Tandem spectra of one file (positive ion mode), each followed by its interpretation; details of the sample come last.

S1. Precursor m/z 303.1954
{"mass_to_charge": [107.0858, 119.0857, 121.1013, 123.1169, 135.0804, 137.0961, 149.0961, 153.0909, 171.1167, 173.1324, 183.1167, 189.1273, 201.1273, 245.1534, 257.1897, 261.1483, 285.1844, 303.1949], "h": [266, 200, 308, 415, 194, 453, 578, 525, 206, 237, 298, 268, 229, 317, 264, 279, 557, 999], "ann": ["C8H11+", "C9H11+", "", "C9H15+", "", "C9H13O+", "", "C9H13O2+", "C13H15+", "C13H17+", "C14H15+", "C13H17O+", "C14H17O+", "C16H21O2+ (C3H6O lost)", "C18H25O+ (CH2O2 lost)", "C16H21O3+ (C3H6 lost)", "C19H25O2+ (H2O lost)", "C19H27O3+ (precursor)"]}
Annotation?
Ion formula C19H27O3+; adduct and structure open. Elutes at 486 s.

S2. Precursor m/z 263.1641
{"mass_to_charge": [83.0497, 109.0651, 119.0857, 121.1013, 133.1012, 135.0804, 137.0961, 149.0961, 161.0960, 179.1066, 185.1324, 189.0909, 199.1481, 203.1429, 217.1586, 227.1428, 245.1534, 263.1638], "h": [190, 144, 681, 142, 555, 145, 347, 263, 460, 167, 336, 158, 159, 322, 187, 262, 474, 999], "ann": ["C5H7O+", "C7H9O+", "C9H11+", "", "", "", "C9H13O+", "", "C11H13O+", "C11H15O2+ (C5H8O lost)", "", "C12H13O2+ (C4H10O lost)", "C15H19+ (CH2O2 + H2O lost)", "C14H19O+ (C2H4O2 lost)", "C15H21O+ (CH2O2 lost)", "C16H19O+ (2 H2O lost)", "C16H21O2+ (H2O lost)", "C16H23O3+ (precursor)"]}
Annotation?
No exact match. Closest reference: Walleminone, C=C1CC(O)C(O)C(C)C(=O)CC2C1CC2(C)C ([M+H-H2O]+ 235.1693), shifted by +27.9949 (+CO). Ion formula C16H23O3+. The formula is firmer than the structure. Elutes at 475 s.

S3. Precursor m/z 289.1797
{"mass_to_charge": [93.0702, 95.0858, 107.0857, 109.0649, 111.0806, 119.0856, 121.0648, 135.0803, 137.0959, 145.1009, 149.0959, 153.0907, 187.1114, 205.1220, 229.1582, 231.1375, 271.1686, 289.1790], "h": [397, 435, 159, 147, 245, 149, 592, 481, 999, 160, 161, 453, 159, 398, 197, 148, 151, 211], "ann": ["C7H9+", "C7H11+", "C8H11+", "C7H9O+", "C7H11O+", "C9H11+", "C8H9O+", "", "C9H13O+", "", "", "C9H13O2+", "C13H15O+", "C13H17O2+ (C5H8O lost)", "C16H21O+ (C2H4O2 lost)", "C15H19O2+ (C3H6O lost)", "", "C18H25O3+ (precursor)"]}
Best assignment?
Ion formula C18H25O3+; adduct and structure open. Elutes at 480 s.

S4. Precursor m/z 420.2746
{"mass_to_charge": [83.0497, 93.0704, 95.0496, 99.0445, 107.0859, 111.0808, 119.0858, 121.0650, 133.1013, 135.0805, 147.0804, 149.0962, 153.0910, 163.0753, 175.1122, 175.1481, 181.0859, 367.2273], "h": [367, 279, 262, 622, 95, 91, 72, 178, 82, 331, 100, 78, 129, 304, 72, 114, 999, 75], "ann": ["C5H7O+", "C7H9+", "C6H7O+", "C5H7O2+", "C8H11+", "C7H11O+", "C9H11+", "C8H9O+", "", "", "C10H11O+", "", "C9H13O2+", "C10H11O2+", "C12H15O+", "C13H19+", "C10H13O3+", "C24H31O3+ (2 H2O + NH3 lost)"]}
What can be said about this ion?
Ion C24H38NO5+, likely [M+NH4]+ of C24H34O5; structure open. Elutes at 482 s.

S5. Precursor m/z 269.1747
{"mass_to_charge": [95.0860, 99.0808, 107.0858, 109.1014, 115.0756, 121.1014, 123.0806, 127.0754, 133.1012, 139.1117, 167.1430, 177.1273, 181.1222, 195.1378, 205.1586, 209.1168, 209.1533, 233.1534], "h": [77, 88, 119, 87, 184, 190, 143, 134, 107, 260, 79, 102, 999, 191, 88, 79, 88, 98], "ann": ["C7H11+", "C6H11O+", "C8H11+", "C8H13+", "C6H11O2+", "", "", "C7H11O2+", "", "C9H15O+", "C11H19O+", "C12H17O+ (C3H8O3 lost)", "C11H17O2+ (C4H8O2 lost)", "C12H19O2+ (C3H6O2 lost)", "C14H21O+ (CH2O2 + H2O lost)", "C12H17O3+ (C3H8O lost)", "C13H21O2+ (C2H4O2 lost)", "C15H21O2+ (2 H2O lost)"]}
What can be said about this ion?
Ion formula C15H25O4+; adduct and structure open. Elutes at 472 s.

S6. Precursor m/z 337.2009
{"mass_to_charge": [95.0859, 97.0288, 107.0858, 109.0651, 121.1013, 123.0806, 129.0547, 149.0961, 151.0753, 161.0960, 175.1117, 189.1273, 207.1380, 217.1222, 235.1327, 305.1738, 319.1900, 337.2006], "h": [55, 272, 63, 59, 58, 106, 61, 61, 360, 62, 75, 122, 168, 59, 919, 97, 80, 999], "ann": ["C7H11+", "C5H5O2+", "C8H11+", "C7H9O+", "", "", "C6H9O3+", "", "C9H11O2+", "C11H13O+", "C12H15O+", "C13H17O+", "C13H19O2+", "C14H17O2+", "C14H19O3+", "", "C19H27O4+ (H2O lost)", "C19H29O5+ (precursor)"]}
What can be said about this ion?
Ion formula C19H29O5+; adduct and structure open. Elutes at 472 s.

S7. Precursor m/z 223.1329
{"mass_to_charge": [85.0289, 95.0859, 107.0858, 109.0651, 121.1013, 123.0806, 125.0962, 135.1168, 139.0753, 139.1116, 145.1011, 159.1168, 163.1116, 165.0909, 177.1273, 181.1221, 205.1222, 223.1322], "h": [595, 230, 437, 188, 338, 721, 872, 167, 248, 422, 237, 500, 948, 308, 295, 310, 999, 621], "ann": ["C4H5O2+", "C7H11+", "C8H11+", "C7H9O+", "", "", "C8H13O+ (C5H6O2 lost)", "C10H15+ (C3H4O3 lost)", "C8H11O2+ (C5H8O lost)", "C9H15O+ (C4H4O2 lost)", "", "C12H15+ (CH2O2 + H2O lost)", "C11H15O+ (C2H4O2 lost)", "C10H13O2+ (C3H6O lost)", "C12H17O+ (CH2O2 lost)", "C11H17O2+ (C2H2O lost)", "C13H17O2+ (H2O lost)", "C13H19O3+ (precursor)"]}
What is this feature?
Ion formula C13H19O3+; adduct and structure open. Elutes at 471 s.

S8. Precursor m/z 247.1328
{"mass_to_charge": [95.0496, 105.0702, 119.0857, 135.0804, 143.0855, 145.1011, 147.0803, 157.1011, 159.0805, 159.1167, 161.0960, 171.0803, 183.1169, 187.1117, 189.0909, 201.1272, 229.1223, 247.1324], "h": [999, 113, 101, 122, 207, 335, 264, 111, 69, 159, 190, 193, 65, 157, 875, 79, 117, 494], "ann": ["C6H7O+", "C8H9+", "C9H11+", "", "C11H11+", "", "C10H11O+", "C12H13+ (C3H6O3 lost)", "C11H11O+ (C4H8O2 lost)", "C12H15+ (C3H4O3 lost)", "C11H13O+ (C4H6O2 lost)", "C12H11O+ (C3H8O2 lost)", "C14H15+ (CH2O2 + H2O lost)", "C13H15O+ (C2H4O2 lost)", "C12H13O2+ (C3H6O lost)", "C14H17O+ (CH2O2 lost)", "C15H17O2+ (H2O lost)", "C15H19O3+ (precursor)"]}
What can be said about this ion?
Ion formula C15H19O3+; adduct and structure open. Elutes at 484 s.

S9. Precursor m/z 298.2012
{"mass_to_charge": [83.0495, 119.0855, 120.0443, 133.1010, 137.0958, 149.0958, 161.0957, 179.1063, 185.1320, 189.0906, 203.1426, 205.0491, 217.1582, 227.1425, 245.1531, 263.1635, 280.0960, 281.1739], "h": [69, 122, 378, 91, 74, 55, 146, 128, 70, 59, 85, 50, 82, 83, 243, 999, 90, 91], "ann": ["C5H7O+", "C9H11+", "", "", "C9H13O+", "", "C11H13O+", "C11H15O2+", "C14H17+", "", "C14H19O+ (C2H9NO3 lost)", "", "C15H21O+ (CH7NO3 lost)", "C16H19O+ (H9NO3 lost)", "C16H21O2+ (2 H2O + NH3 lost)", "C16H23O3+ (H2O + NH3 lost)", "", ""]}
Identity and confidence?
Ion formula C16H28NO4+; adduct and structure open. Elutes at 475 s.

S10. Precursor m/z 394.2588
{"mass_to_charge": [83.0497, 85.0653, 93.0703, 95.0496, 107.0858, 113.0600, 119.0857, 121.1014, 149.0961, 167.1066, 173.1324, 245.1535, 255.1742, 271.1690, 309.1846, 327.1953, 345.2058, 377.2333], "h": [107, 93, 78, 82, 90, 270, 108, 231, 89, 522, 141, 94, 84, 85, 132, 521, 999, 81], "ann": ["C5H7O+", "C5H9O+", "C7H9+", "C6H7O+", "C8H11+", "C6H9O2+", "C9H11+", "", "", "C10H15O2+", "C13H17+", "C16H21O2+", "", "", "C21H25O2+ (CH11NO3 lost)", "C21H27O3+ (CH9NO2 lost)", "C21H29O4+ (CH7NO lost)", "C22H33O5+ (NH3 lost)"]}
Which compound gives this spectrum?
Ion formula C22H36NO5+; adduct and structure open. Elutes at 485 s.

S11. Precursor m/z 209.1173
{"mass_to_charge": [91.0547, 93.0704, 105.0703, 107.0859, 121.1014, 123.0807, 131.0856, 133.1012, 135.0805, 149.0961, 151.0754, 159.0805, 163.1117, 165.1274, 167.1067, 177.0910, 191.1066, 209.1171], "h": [75, 47, 52, 161, 114, 230, 270, 76, 97, 243, 105, 123, 249, 53, 349, 196, 999, 918], "ann": ["C7H7+", "C7H9+", "C8H9+", "C8H11+", "", "", "C10H11+ (C2H6O3 lost)", "", "", "", "C9H11O2+ (C3H6O lost)", "C11H11O+ (CH6O2 lost)", "C11H15O+ (CH2O2 lost)", "C11H17O+ (CO2 lost)", "C10H15O2+ (C2H2O lost)", "C11H13O2+ (CH4O lost)", "C12H15O2+ (H2O lost)", "C12H17O3+ (precursor)"]}
What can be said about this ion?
Ion formula C12H17O3+; adduct and structure open. Elutes at 477 s.

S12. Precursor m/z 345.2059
{"mass_to_charge": [83.0497, 95.0496, 107.0858, 109.0651, 119.0857, 121.1013, 125.0962, 137.0597, 141.0545, 145.1011, 149.0961, 167.1066, 171.1167, 173.1324, 271.1327, 309.1839, 327.1949, 345.2058], "h": [128, 77, 120, 73, 92, 133, 80, 84, 68, 74, 79, 234, 68, 166, 96, 92, 340, 999], "ann": ["C5H7O+", "C6H7O+", "C8H11+", "C7H9O+", "C9H11+", "", "C8H13O+", "C8H9O2+", "C7H9O3+", "", "", "C10H15O2+", "C13H15+", "C13H17+", "C17H19O3+ (C4H10O lost)", "", "C21H27O3+ (H2O lost)", "C21H29O4+ (precursor)"]}
What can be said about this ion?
Ion formula C21H29O4+; adduct and structure open. Elutes at 485 s.

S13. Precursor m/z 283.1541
{"mass_to_charge": [83.0861, 85.0290, 95.0860, 107.0859, 109.0651, 109.1015, 125.0963, 139.0754, 141.0546, 145.1012, 149.0598, 171.1167, 181.1224, 187.1118, 199.1118, 205.1223, 223.1322, 247.1693], "h": [190, 191, 205, 563, 238, 183, 999, 179, 216, 281, 247, 233, 393, 180, 360, 332, 670, 446], "ann": ["C6H11+", "C4H5O2+", "C7H11+", "C8H11+", "C7H9O+", "C8H13+", "C8H13O+", "C8H11O2+", "C7H9O3+", "", "C9H9O2+", "C13H15+", "C11H17O2+", "C13H15O+ (C2H8O4 lost)", "C14H15O+ (CH8O4 lost)", "C13H17O2+ (C2H6O3 lost)", "C13H19O3+ (C2H4O2 lost)", ""]}
Which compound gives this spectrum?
Ion formula C15H23O5+; adduct and structure open. Elutes at 482 s.

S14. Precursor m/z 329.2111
{"mass_to_charge": [99.0444, 105.0702, 107.0858, 109.1014, 119.0857, 121.1013, 133.1012, 145.1011, 157.1011, 161.0960, 171.1167, 183.1168, 195.1168, 209.1324, 223.1479, 251.1794, 311.1999, 329.2109], "h": [789, 499, 346, 380, 999, 395, 555, 469, 446, 435, 379, 422, 513, 559, 361, 623, 327, 437], "ann": ["", "C8H9+", "C8H11+", "C8H13+", "C9H11+", "", "", "", "C12H13+", "C11H13O+", "C13H15+", "C14H15+", "C15H15+", "C16H17+", "C17H19+", "", "", "C21H29O3+ (precursor)"]}
What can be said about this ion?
Level 3: related to the [M+H-H2O]+ ion of Iloprost, CC#CCC(C)C(O)C=CC1C(O)CC2CC(=CCCCC(=O)O)CC21, with -CH2 (-14.0157 Da). That gives C21H29O3+. The link is tentative. Elutes at 472 s.

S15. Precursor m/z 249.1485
{"mass_to_charge": [95.0496, 105.0702, 109.0651, 119.0857, 121.1014, 137.0598, 145.1012, 147.0805, 147.1168, 151.0753, 171.1168, 175.0753, 189.1274, 191.1066, 203.1430, 213.1273, 231.1378, 249.1483], "h": [171, 131, 116, 139, 134, 90, 120, 99, 353, 85, 92, 95, 185, 84, 100, 83, 210, 999], "ann": ["C6H7O+", "C8H9+", "C7H9O+", "C9H11+", "", "C8H9O2+", "", "C10H11O+", "C11H15+", "C9H11O2+ (C6H10O lost)", "C13H15+ (C2H6O3 lost)", "C11H11O2+ (C4H10O lost)", "C13H17O+ (C2H4O2 lost)", "C12H15O2+ (C3H6O lost)", "C14H19O+ (CH2O2 lost)", "C15H17O+ (2 H2O lost)", "C15H19O2+ (H2O lost)", "C15H21O3+ (precursor)"]}
Best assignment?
Ion formula C15H21O3+; adduct and structure open. Elutes at 473 s.

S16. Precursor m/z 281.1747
{"mass_to_charge": [83.0496, 107.0857, 119.0856, 121.1012, 123.0805, 133.1011, 137.0960, 149.0960, 161.0959, 163.1115, 179.1064, 185.1323, 189.0908, 203.1428, 217.1584, 227.1427, 245.1532, 263.1637], "h": [188, 96, 395, 199, 93, 286, 198, 169, 316, 116, 288, 170, 129, 213, 147, 165, 394, 999], "ann": ["C5H7O+", "C8H11+", "C9H11+", "", "", "", "C9H13O+", "", "C11H13O+", "C11H15O+", "C11H15O2+", "C14H17+ (C2H8O4 lost)", "", "C14H19O+ (C2H6O3 lost)", "C15H21O+ (CH2O2 + H2O lost)", "C16H19O+ (3 H2O lost)", "C16H21O2+ (2 H2O lost)", "C16H23O3+ (H2O lost)"]}
Which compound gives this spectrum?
Ion C16H25O4+, likely [M+H]+ of C16H24O4; structure open. Elutes at 475 s.
Ranked candidates for C16H24O4 [M+H]+: CC1CCCC=CC2CC(O)CC2C(O)C=CC(=O)O1: 26% | CC1CCC2C(C)C(=O)OC3CC4(C)CCC1C32OO4: 8% | CC1CCC2C(C)C(=O)CC3OC4(C)CCC1C32OO4: 5% | CC1CCC2C(C)C(=O)CC3OC4(C)OC32C1CC4O: 4% | not listed: 57%

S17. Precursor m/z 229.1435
{"mass_to_charge": [93.0703, 95.0860, 97.0652, 105.0702, 107.0858, 109.0651, 109.1014, 123.1170, 133.1012, 151.1117, 155.0703, 157.0860, 161.0960, 169.1222, 179.1066, 193.1222, 211.1327, 229.1431], "h": [74, 49, 104, 44, 122, 80, 146, 191, 270, 346, 87, 102, 162, 148, 100, 110, 999, 114], "ann": ["C7H9+", "C7H11+", "C6H9O+", "C8H9+", "C8H11+", "C7H9O+", "C8H13+", "C9H15+", "", "C10H15O+ (C2H6O3 lost)", "C8H11O3+ (C4H10O lost)", "C8H13O3+ (C4H8O lost)", "C11H13O+ (CH8O3 lost)", "C10H17O2+ (C2H4O2 lost)", "C11H15O2+ (CH6O2 lost)", "C12H17O2+ (2 H2O lost)", "C12H19O3+ (H2O lost)", "C12H21O4+ (precursor)"]}
What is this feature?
Ion C12H21O4+, likely [M+H]+ of C12H20O4; structure open. Elutes at 478 s.

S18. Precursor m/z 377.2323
{"mass_to_charge": [83.0497, 95.0495, 107.0858, 113.0599, 119.0857, 121.1013, 145.1011, 149.0960, 167.1065, 173.1324, 175.1479, 233.1532, 285.1842, 309.1844, 327.1951, 345.2056, 359.2216, 377.2319], "h": [225, 250, 236, 279, 327, 414, 233, 239, 873, 286, 228, 273, 333, 319, 720, 914, 384, 999], "ann": ["C5H7O+", "C6H7O+", "C8H11+", "C6H9O2+", "C9H11+", "", "", "", "C10H15O2+", "C13H17+", "C13H19+", "C15H21O2+", "", "C21H25O2+ (CH8O3 lost)", "C21H27O3+ (CH6O2 lost)", "C21H29O4+ (CH4O lost)", "C22H31O4+ (H2O lost)", "C22H33O5+ (precursor)"]}
Identity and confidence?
Ion formula C22H33O5+; adduct and structure open. Elutes at 484 s.

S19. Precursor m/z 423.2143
{"mass_to_charge": [93.0704, 95.0496, 107.0858, 109.0651, 123.0806, 176.0808, 241.1204, 295.1674, 307.1667, 309.1460, 311.1619, 323.1617, 324.1694, 325.1772, 337.1768, 343.1872, 366.2057, 423.2140], "h": [10, 13, 11, 10, 10, 183, 10, 11, 26, 26, 16, 45, 147, 330, 9, 9, 10, 999], "ann": ["", "", "", "", "", "", "", "", "C19H24NaO2+", "C18H22NaO3+", "C18H24NaO3+", "C19H24NaO3+", "C19H25NaO3+•", "C19H26NaO3+ (C5H6O2 lost)", "", "", "", "C24H32NaO5+ (precursor)"]}
What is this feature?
Ion C24H32NaO5+, likely [M+Na]+ of C24H32O5; structure open. Elutes at 483 s.

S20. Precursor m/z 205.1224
{"mass_to_charge": [85.0289, 93.0703, 95.0859, 105.0702, 107.0858, 119.0857, 121.0649, 121.1012, 131.0856, 145.1011, 149.0233, 149.0596, 159.0919, 159.1167, 163.1116, 177.1272, 187.1116, 205.1211], "h": [125, 196, 123, 82, 92, 73, 821, 112, 88, 299, 416, 400, 140, 509, 241, 177, 134, 999], "ann": ["C4H5O2+", "C7H9+", "C7H11+", "C8H9+", "C8H11+ (C5H6O2 lost)", "C9H11+ (C4H6O2 lost)", "C8H9O+ (C5H8O lost)", "", "C10H11+ (C3H6O2 lost)", "", "", "C9H9O2+ (C4H8 lost)", "", "C12H15+ (CH2O2 lost)", "C11H15O+ (C2H2O lost)", "C12H17O+ (CO lost)", "C13H15O+ (H2O lost)", "C13H17O2+ (precursor)"]}
Identity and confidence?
Ion formula C13H17O2+; adduct and structure open. Elutes at 479 s.

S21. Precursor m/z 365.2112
{"mass_to_charge": [83.0497, 149.0961, 157.1011, 163.1116, 195.1168, 199.1116, 211.1116, 213.1272, 237.1636, 253.1584, 263.1428, 281.1535, 305.1896, 307.1691, 323.2000, 333.1693, 347.2003, 365.2108], "h": [288, 210, 206, 317, 219, 586, 495, 193, 272, 203, 190, 451, 233, 556, 204, 225, 423, 999], "ann": ["C5H7O+", "", "C12H13+", "C11H15O+", "C15H15+", "C14H15O+", "C15H15O+", "C15H17O+", "C18H21+", "C18H21O+", "C19H19O+", "C19H21O2+ (C5H8O lost)", "C22H25O+ (C2H4O2 lost)", "C21H23O2+ (C3H6O lost)", "C22H27O2+ (C2H2O lost)", "", "C24H27O2+ (H2O lost)", "C24H29O3+ (precursor)"]}
What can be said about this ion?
Ion formula C24H29O3+; adduct and structure open. Elutes at 483 s.

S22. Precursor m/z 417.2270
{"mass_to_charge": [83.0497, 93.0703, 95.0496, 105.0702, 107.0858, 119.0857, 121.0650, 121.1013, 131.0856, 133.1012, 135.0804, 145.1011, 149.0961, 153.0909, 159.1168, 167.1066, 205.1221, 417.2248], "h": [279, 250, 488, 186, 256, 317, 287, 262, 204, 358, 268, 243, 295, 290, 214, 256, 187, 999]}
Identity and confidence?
Unknown. Elutes at 471 s.

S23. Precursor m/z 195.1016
{"mass_to_charge": [79.0548, 91.0547, 93.0703, 95.0495, 105.0702, 107.0858, 109.0650, 115.0544, 117.0701, 121.0649, 121.1013, 135.0804, 145.0648, 149.0960, 153.0909, 163.0752, 177.0909, 195.1018], "h": [90, 109, 65, 88, 63, 410, 48, 33, 103, 130, 62, 999, 33, 81, 35, 646, 46, 500], "ann": ["C6H7+", "C7H7+", "C7H9+", "C6H7O+", "C8H9+ (C3H6O3 lost)", "C8H11+ (C3H4O3 lost)", "C7H9O+ (C4H6O2 lost)", "", "C9H9+ (C2H6O3 lost)", "C8H9O+ (C3H6O2 lost)", "", "", "", "", "C9H13O2+ (C2H2O lost)", "C10H11O2+ (CH4O lost)", "C11H13O2+ (H2O lost)", "C11H15O3+ (precursor)"]}
What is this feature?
Level 3: related to the [M+H-H2O]+ ion of Vanylglycol, COc1cc(C(O)CO)ccc1O, with +C2H4 (+28.0313 Da). Ion formula C11H15O3+. Treat the relationship as a lead only. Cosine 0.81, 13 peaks. Elutes at 474 s.

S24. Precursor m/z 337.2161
{"mass_to_charge": [83.0497, 85.0653, 107.0859, 119.0858, 121.1013, 123.0806, 149.0961, 157.1011, 171.1166, 183.1168, 185.1323, 209.1325, 235.1485, 237.1637, 249.1642, 253.1586, 319.2010, 337.2164], "h": [187, 184, 178, 187, 151, 160, 213, 217, 158, 999, 157, 161, 287, 614, 188, 561, 157, 866], "ann": ["C5H7O+", "C5H9O+", "C8H11+", "C9H11+", "", "", "", "C12H13+", "C13H15+", "C14H15+", "C14H17+", "C16H17+", "C18H19+", "C18H21+", "C19H21+ (C4H8O2 lost)", "C18H21O+ (C5H8O lost)", "", "C23H29O2+ (precursor)"]}
Annotation?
Ion formula C23H29O2+; adduct and structure open. Elutes at 484 s.

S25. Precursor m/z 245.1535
{"mass_to_charge": [83.0497, 105.0702, 119.0857, 133.1013, 143.0855, 145.1012, 147.0804, 149.0961, 157.1012, 161.0961, 173.0962, 185.1324, 189.0909, 199.1481, 201.1273, 203.1430, 227.1428, 245.1534], "h": [197, 114, 162, 181, 165, 177, 152, 105, 165, 428, 105, 438, 145, 156, 176, 129, 262, 999], "ann": ["C5H7O+", "C8H9+", "C9H11+", "", "C11H11+", "", "C10H11O+ (C6H10O lost)", "", "C12H13+ (C4H8O2 lost)", "C11H13O+ (C5H8O lost)", "C12H13O+ (C4H8O lost)", "C14H17+ (C2H4O2 lost)", "C12H13O2+ (C4H8 lost)", "C15H19+ (CH2O2 lost)", "C14H17O+ (C2H4O lost)", "C14H19O+ (C2H2O lost)", "C16H19O+ (H2O lost)", "C16H21O2+ (precursor)"]}
What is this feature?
Ion formula C16H21O2+; adduct and structure open. Elutes at 470 s.

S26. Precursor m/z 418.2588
{"mass_to_charge": [83.0496, 95.0495, 109.0650, 119.0856, 143.0854, 145.1011, 147.0803, 149.0960, 153.0909, 157.1010, 159.1167, 171.1166, 173.0960, 183.1167, 187.1115, 189.1272, 195.1167, 383.2213], "h": [74, 999, 90, 78, 75, 158, 67, 101, 117, 92, 67, 89, 155, 77, 65, 89, 95, 65], "ann": ["C5H7O+", "C6H7O+", "C7H9O+", "C9H11+", "C11H11+", "", "C10H11O+", "", "C9H13O2+", "C12H13+", "C12H15+", "C13H15+", "C12H13O+", "C14H15+", "C13H15O+", "C13H17O+", "C15H15+", "C24H31O4+ (H2O + NH3 lost)"]}
Identity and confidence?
Ion formula C24H36NO5+; adduct and structure open. Elutes at 483 s.

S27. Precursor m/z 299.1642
{"mass_to_charge": [107.0858, 119.0857, 135.0804, 145.1011, 147.0803, 157.1010, 159.1167, 163.0752, 173.0960, 187.1116, 197.0959, 211.1116, 215.1065, 225.1273, 239.1428, 253.1584, 281.1533, 299.1638], "h": [371, 285, 444, 318, 361, 348, 536, 413, 435, 999, 298, 581, 401, 348, 654, 599, 732, 817], "ann": ["C8H11+", "C9H11+", "", "", "C10H11O+", "C12H13+", "C12H15+", "C10H11O2+", "C12H13O+", "C13H15O+", "C14H13O+", "C15H15O+ (C4H8O2 lost)", "C14H15O2+ (C5H8O lost)", "C16H17O+ (C3H6O2 lost)", "C17H19O+ (C2H4O2 lost)", "C18H21O+ (CH2O2 lost)", "C19H21O2+ (H2O lost)", "C19H23O3+ (precursor)"]}
Which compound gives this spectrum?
Ion formula C19H23O3+; adduct and structure open. Elutes at 486 s.

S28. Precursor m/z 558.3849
{"mass_to_charge": [87.0446, 95.0496, 101.0601, 103.0758, 115.0757, 117.0549, 117.0912, 131.0704, 147.1015, 161.1172, 175.0966, 175.1328, 189.1122, 229.1073, 233.1380], "h": [27, 24, 155, 309, 23, 840, 74, 999, 44, 59, 80, 24, 41, 20, 35], "ann": ["", "", "C5H9O2+", "C5H11O2+", "", "C5H9O3+", "C6H13O2+", "C6H11O3+", "C7H15O3+", "C8H17O3+", "C8H15O4+", "", "C9H17O4+", "", ""]}
Annotation?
Ion C26H56NO11+, likely [M+NH4]+ of C26H52O11; structure open. Elutes at 473 s.

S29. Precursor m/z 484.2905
{"mass_to_charge": [83.0860, 95.0495, 95.0859, 97.0651, 99.0443, 107.0857, 109.0286, 109.0649, 109.1013, 119.0856, 125.0597, 135.0803, 147.1166, 165.1272, 167.0700, 185.0806, 231.1739, 265.1793], "h": [88, 240, 68, 65, 83, 98, 195, 136, 63, 56, 999, 80, 71, 758, 899, 269, 103, 87], "ann": ["C6H11+", "C6H7O+", "C7H11+", "C6H9O+", "C5H7O2+", "C8H11+", "C6H5O2+", "C7H9O+", "C8H13+", "C9H11+", "C7H9O2+", "", "C11H15+", "C11H17O+", "C9H11O3+", "C9H13O4+", "C16H23O+", "C16H25O3+"]}
Identity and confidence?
Ion C25H42NO8+, likely [M+NH4]+ of C25H38O8; structure open. Elutes at 470 s.

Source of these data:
Source given for the study: Bacillariophyta
Acquired on: Q Exactive
Preparation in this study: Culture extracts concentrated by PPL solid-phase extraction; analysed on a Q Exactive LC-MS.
Run details: extract: PPL solid-phase extraction
Study: Non-targeted metabolomics of diatom culture extracts
